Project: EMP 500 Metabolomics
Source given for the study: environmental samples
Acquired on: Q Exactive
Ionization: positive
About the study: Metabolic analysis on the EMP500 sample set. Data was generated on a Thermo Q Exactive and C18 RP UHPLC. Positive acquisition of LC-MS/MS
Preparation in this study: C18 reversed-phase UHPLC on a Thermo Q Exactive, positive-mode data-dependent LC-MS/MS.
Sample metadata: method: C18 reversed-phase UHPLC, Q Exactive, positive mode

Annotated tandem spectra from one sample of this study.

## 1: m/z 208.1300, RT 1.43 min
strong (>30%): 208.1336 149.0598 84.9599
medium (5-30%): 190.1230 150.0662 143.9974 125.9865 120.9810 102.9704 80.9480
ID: Unassigned.

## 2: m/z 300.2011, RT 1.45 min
strong (>30%): 283.1747 [C12H27O7+] 133.0860 [C6H13O3+] 89.0598 [C4H9O2+]
medium (5-30%): 177.1122
weak (<5%): 284.1780 239.1490 195.1227 107.0704 90.0632 87.0441
ID: Best structure, with high confidence: Hexaethylene glycol, OCCOCCOCCOCCOCCOCCO (C12H26O7, [M+NH4]+). Class: Organooxygen compounds.
Chance of each structure for C12H26O7 [M+NH4]+: Hexaethylene glycol, OCCOCCOCCOCCOCCOCCO (95%) | other (5%)

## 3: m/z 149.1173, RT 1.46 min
strong (>30%): 122.0193 73.0651 [C4H9O+] 59.0496 [C3H7O+]
medium (5-30%): 132.0036 130.9666 125.9611 121.0283 107.9504 99.0032 90.9034
ID: Ion C7H17O3+, likely [M+H]+ of C7H16O3; structure open. Class: Organooxygen compounds.

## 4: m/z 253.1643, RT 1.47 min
strong (>30%): 89.0597 [C4H9O2+]
medium (5-30%): 230.8819 195.1234 [C8H19O5+] 194.1160 151.0967 [C6H15O4+] 133.0865 [C6H13O3+] 87.0442 [C4H7O2+] 84.9601 82.9453 59.0498 [C3H7O+]
ID: Ion C11H25O6+, likely [M+H]+ of C11H24O6; structure open.

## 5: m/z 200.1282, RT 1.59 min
strong (>30%): 182.1177 [C10H16NO2+] 126.0551 [C6H8NO2+]
medium (5-30%): 200.1281 [precursor] 124.0758 [C7H10NO+] 121.1013 [C9H13+] 57.0704 [C4H9+]
weak (<5%): 128.9507 123.0805 [C8H11O+] 95.0856 [C7H11+] 59.0496 [C3H7O+]
ID: Composition C10H18NO3+; not identified further.
